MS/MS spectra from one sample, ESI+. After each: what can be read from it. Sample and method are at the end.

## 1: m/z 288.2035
55.055 <4> C4H7+
60.074 <3>
70.065 <7> C4H8N+
72.081 <55> C4H10N+
79.977 <4>
115.086 <7> C5H11N2O+
130.086 <19> C6H12NO2+
142.097 <28> C6H12N3O+
171.150 <4> C9H19N2O+
172.108 <35> C7H14N3O2+
239.150 <5> C11H19N4O2+ loss of CH7NO
271.176 <5> C12H23N4O3+ loss of NH3
288.203 <100> precursor
Ion C12H26N5O3+, likely [M+H]+ of C12H25N5O3; structure open. Likely class: Carboxylic acids and derivatives. RT = 0.9 min

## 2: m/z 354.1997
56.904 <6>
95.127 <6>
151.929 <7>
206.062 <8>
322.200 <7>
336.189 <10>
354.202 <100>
No annotation. RT = 1.2 min

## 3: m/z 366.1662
53.938 <6>
55.040 <5>
84.044 <9> C4H6NO+
120.081 <100> C8H10N+
124.999 <6> C4HN2O3+
144.066 <13> C6H10NO3+
148.060 <11> C5H10NO4+
162.076 <33> C6H12NO4+
177.103 <8> C10H13N2O+
184.060 <6> C8H10NO4+
191.118 <19> C11H15N2O+
192.137 <6>
201.087 <9> C8H13N2O4+
219.096 <15>
219.115 <8>
268.044 <6>
277.116 <9>
305.895 <7>
Ion C17H24N3O6+, likely [M+H]+ of C17H23N3O6; structure open. RT = 2.0 min

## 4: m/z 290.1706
60.045 <21> C2H6NO+
86.097 <100> C5H12N+
89.071 <4> C3H9N2O+
117.066 <17> C4H9N2O2+
130.086 <4> C6H12NO2+
143.118 <25> C7H15N2O+
145.061 <11> C5H9N2O3+
146.118 <85> C7H16NO2+
171.113 <7> C8H15N2O2+
203.139 <25> C9H19N2O3+ loss of C3H5NO2
Ion C12H24N3O5+, likely [M+H]+ of C12H23N3O5; structure open. Likely class: Carboxylic acids and derivatives. RT = 2.1 min.
Ranked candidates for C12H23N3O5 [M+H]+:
COC(=O)C(CC(C)C)NC(=O)CNC(=O)C(N)CO (in silico) 0.12
other 0.88

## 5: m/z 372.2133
70.065 <90> C4H8N+
86.096 <16> C5H12N+
98.060 <6> C5H8NO+
144.066 <5> C6H10NO3+
162.076 <22> C6H12NO4+
183.149 <8> C10H19N2O+
211.144 <6> C11H19N2O2+
259.129 <100> C11H19N2O5+
308.158 <7>
372.213 <9> precursor
Ion C17H30N3O6+, likely [M+H]+ of C17H29N3O6; structure open. RT = 2.3 min

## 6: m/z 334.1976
60.045 <13> C2H6NO+
70.065 <24> C4H8N+
74.060 <9> C3H8NO+
86.097 <65> C5H12N+
98.060 <19> C5H8NO+
116.071 <73> C5H10NO2+
120.081 <8> C8H10N+
141.102 <8> C7H13N2O+
143.081 <35> C6H11N2O2+
144.066 <7> C6H10NO3+
146.118 <100> C7H16NO2+
161.092 <35> C6H13N2O3+
187.108 <9> C8H15N2O3+
189.087 <30> C7H13N2O4+
197.128 <9> C10H17N2O2+
229.154 <5> C11H21N2O3+
247.165 <10> C11H23N2O4+ loss of C3H5NO2
263.139 <11> C14H19N2O3+ loss of H9NO3
316.187 <9> C14H26N3O5+ loss of H2O
Ion C14H28N3O6+, likely [M+H]+ of C14H27N3O6; structure open. RT = 2.3 min

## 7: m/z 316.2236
72.081 <30> C4H10N+
86.097 <100> C5H12N+
185.165 <52> C10H21N2O+
199.180 <11> C11H23N2O+
203.139 <7> C9H19N2O3+
213.160 <16>
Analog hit: H-Leu-Ile-OH | CCC(C)C(NC(=O)C(N)CC(C)C)C(=O)O | [M+H]+ | delta +71.0371 | +C3H5NO. Ion C15H30N3O4+, neutral C15H29N3O4. Treat the relationship as a lead only. RT = 2.3 min

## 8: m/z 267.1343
60.045 <19> C2H6NO+
74.060 <5> C3H8NO+
120.081 <96> C8H10N+
163.075 <7> C10H11O2+
180.102 <100> C10H14NO2+ loss of C3H5NO2
207.113 <22> C11H15N2O2+ loss of C2H4O2
209.079 <13>
Ion C13H19N2O4+, likely [M+H]+ of C13H18N2O4; structure open. Likely class: Carboxylic acids and derivatives. RT = 2.3 min.
Ranked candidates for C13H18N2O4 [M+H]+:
COC(=O)C(Cc1ccccc1)NC(=O)C(N)CO (in silico) 0.19
COC(=O)C(Cc1ccccc1)NC(=O)C(O)CN 0.04
other 0.77

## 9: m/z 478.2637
55.951 <2>
72.878 <2>
76.049 <2>
108.984 <2>
111.014 <2>
144.824 <2>
171.035 <2>
173.062 <2>
179.042 <14> C6H8N2NaO3+
233.090 <13> C10H14N2NaO3+
251.136 <9> C11H20N2NaO3+
316.952 <2>
478.263 <100> precursor
Ion C21H37N5NaO6+, likely [M+Na]+ of C21H37N5O6; structure open. This ion alone may not settle the call. RT = 2.4 min

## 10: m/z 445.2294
70.065 <100> C4H8N+
86.096 <9> C5H12N+
173.128 <21> C8H17N2O2+
231.134 <8> C10H19N2O4+
245.113 <88> C10H17N2O5+
Ion C19H33N4O8+, likely [M+H]+ of C19H32N4O8; structure open. Likely class: Polypeptides. RT = 2.5 min

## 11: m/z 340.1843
110.071 <1> C5H8N3+
155.082 <1>
168.099 <3> C7H15NNaO2+
239.137 <14> C10H20N2NaO3+
296.158 <28> C12H23N3NaO4+ loss of C2H4O
322.173 <4> C14H25N3NaO4+ loss of H2O
340.184 <100> precursor
Ion C14H27N3NaO5+, likely [M+Na]+ of C14H27N3O5; structure open. Likely class: Polypeptides. RT = 2.5 min.
Ranked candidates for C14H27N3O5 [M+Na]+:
COC(=O)C(CC(C)C)NC(=O)C(C)NC(=O)C(N)C(C)O (in silico) 0.12
CCC(C)C(NC(=O)C(C)NC(=O)C(N)C(C)O)C(=O)OC (in silico) 0.04
other 0.84

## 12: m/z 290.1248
95.049 <7> C6H7O+
123.044 <35> C7H7O2+
136.062 <100> C5H6N5+
155.070 <8> C8H11O3+
290.125 <27> precursor
Best ion formula, uncertain: C13H16N5O3+. RT = 2.5 min

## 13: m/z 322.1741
70.065 <2> C4H8N+
72.081 <5> C4H10N+
86.097 <2> C5H12N+
98.060 <22> C5H8NO+
120.081 <4> C8H10N+
136.062 <1>
152.107 <19> C9H14NO+
166.086 <3> C9H12NO2+
237.160 <29> C13H21N2O2+ loss of CH4NNaO2
322.174 <100> precursor
Ion C14H25N3NaO4+, likely [M+Na]+ of C14H25N3O4; structure open. This ion alone may not settle the call. RT = 2.5 min

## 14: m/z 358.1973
70.065 <100> C4H8N+
86.096 <27> C5H12N+
88.039 <8> C3H6NO2+
125.071 <8> C6H9N2O+
146.117 <17> C7H16NO2+
155.082 <7> C7H11N2O2+
167.082 <8> C8H11N2O2+
185.092 <58> C8H13N2O3+
196.060 <8> C9H10NO4+
213.087 <26> C9H13N2O4+
243.171 <32> C12H23N2O3+
281.149 <6> C14H21N2O4+ loss of C2H7NO2
323.160 <6> C16H23N2O5+ loss of H2O + NH3
358.196 <9> precursor
Ion C16H28N3O6+, likely [M+H]+ of C16H27N3O6; structure open. Likely class: Polypeptides. RT = 2.6 min.
Ranked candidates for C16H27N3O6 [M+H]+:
COC(=O)C(CC(C)C)NC(=O)C1CCCN1C(=O)C(N)CC(=O)O (in silico) 0.11
CCC(C)C(NC(=O)C1CCCN1C(=O)C(N)CC(=O)O)C(=O)OC (in silico) 0.08
other 0.81

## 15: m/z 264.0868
70.066 <5> C4H8N+
84.045 <16> C4H6NO+
87.044 <10> C4H7O2+
135.052 <4>
163.039 <46> C9H7O3+
178.049 <17> C9H8NO3+ loss of C4H6O2
181.049 <12> C9H9O4+ loss of C4H5NO
199.837 <5>
218.081 <13> C12H12NO3+ loss of CH2O2
229.049 <29> C13H9O4+ loss of H2O + NH3
264.087 <100> precursor
The ion is C13H14NO5+. RT = 2.6 min

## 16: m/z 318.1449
55.055 <5> C4H7+
72.081 <100> C4H10N+
146.060 <26> C9H8NO+
158.060 <34> C10H8NO+
175.086 <18> C10H11N2O+
202.050 <12> C11H8NO3+
219.077 <21> C11H11N2O3+ loss of C5H9NO
274.155 <6> C15H20N3O2+ loss of CO2
The ion is C16H20N3O4+. Likely class: Carboxylic acids and derivatives. RT = 2.6 min

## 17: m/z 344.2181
70.065 <100> C4H8N+
74.060 <11> C3H8NO+
86.097 <11> C5H12N+
146.118 <15> C7H16NO2+
153.102 <6> C8H13N2O+
155.081 <4> C7H11N2O2+
171.113 <33> C8H15N2O2+
199.108 <18> C9H15N2O3+
243.170 <62> C12H23N2O3+
344.218 <14> precursor
Ion C16H30N3O5+, likely [M+H]+ of C16H29N3O5; structure open. RT = 2.6 min.
Ranked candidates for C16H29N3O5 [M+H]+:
CCC(C)C(NC(=O)C1CCCN1C(=O)C(N)C(C)O)C(=O)OC (in silico) 0.12
other 0.88

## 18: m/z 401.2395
70.065 <100> C4H8N+
74.060 <5> C3H8NO+
86.096 <6> C5H12N+
113.071 <5> C5H9N2O+
146.117 <6> C7H16NO2+
243.170 <97> C12H23N2O3+
Ion C18H33N4O6+, likely [M+H]+ of C18H32N4O6; structure open. Likely class: Polypeptides. RT = 2.7 min

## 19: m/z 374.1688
70.065 <2> C4H8N+
72.081 <5> C4H10N+
86.097 <13> C5H12N+
102.055 <3> C4H8NO2+
162.077 <3> C6H12NO4+
185.165 <3> C10H21N2O+
202.085 <3> C12H12NO2+
273.121 <20> C13H18N2NaO3+
330.142 <58> C15H21N3NaO4+ loss of C2H4O
374.169 <100> precursor
Ion C17H25N3NaO5+, likely [M+Na]+ of C17H25N3O5; structure open. Likely class: Carboxylic acids and derivatives. RT = 2.7 min

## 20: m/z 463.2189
70.065 <100> C4H8N+
120.081 <22> C8H10N+
191.117 <9> C11H15N2O+
245.113 <90> C10H17N2O5+
The ion is C22H31N4O7+. Likely class: Polypeptides. RT = 2.8 min

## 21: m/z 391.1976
70.065 <100> C4H8N+
120.081 <23> C8H10N+
130.065 <4> C9H8N+
149.024 <5> C8H5O3+
167.082 <5> C8H11N2O2+
180.102 <22> C10H14NO2+
184.108 <18> C8H14N3O2+
195.077 <5> C9H11N2O3+
212.103 <9> C9H14N3O3+
218.080 <4>
227.118 <8> C14H15N2O+
254.130 <6>
255.113 <6> C15H15N2O2+
277.155 <37> C15H21N2O3+
314.149 <7> C17H20N3O3+ loss of C2H7NO2
315.133 <43> C17H19N2O4+ loss of C2H8N2O
357.144 <42>
373.187 <9> C19H25N4O4+ loss of H2O
374.172 <8> C19H24N3O5+ loss of NH3
391.197 <6> precursor
Ion C19H27N4O5+, likely [M+H]+ of C19H26N4O5; structure open. RT = 2.8 min.
Ranked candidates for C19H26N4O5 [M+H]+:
COC(=O)C(Cc1ccccc1)NC(=O)C1CCCN1C(=O)C(N)CC(N)=O (in silico) 0.21
other 0.79

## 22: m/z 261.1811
70.065 <6> C4H8N+
72.081 <6> C4H10N+
74.060 <28> C3H8NO+
84.045 <8> C4H6NO+
86.096 <100> C5H12N+
90.014 <5>
120.081 <68> C8H10N+
122.071 <6>
142.123 <5> C8H16NO+
160.133 <72> C8H18NO2+
176.107 <7> C11H14NO+ loss of CH11NO3
187.144 <28> C9H19N2O2+ loss of C3H6O2
192.854 <5>
215.070 <8>
215.142 <6>
261.182 <9> precursor
Ion C12H25N2O4+, likely [M+H]+ of C12H24N2O4; structure open. Likely class: Carboxylic acids and derivatives. RT = 2.8 min.
Ranked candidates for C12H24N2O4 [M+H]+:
CCOC(=O)C(NC(=O)C(N)C(C)O)C(C)CC (in silico) 0.19
other 0.81

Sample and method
Source given for the study: environmental samples
MS platform: Q Exactive
Study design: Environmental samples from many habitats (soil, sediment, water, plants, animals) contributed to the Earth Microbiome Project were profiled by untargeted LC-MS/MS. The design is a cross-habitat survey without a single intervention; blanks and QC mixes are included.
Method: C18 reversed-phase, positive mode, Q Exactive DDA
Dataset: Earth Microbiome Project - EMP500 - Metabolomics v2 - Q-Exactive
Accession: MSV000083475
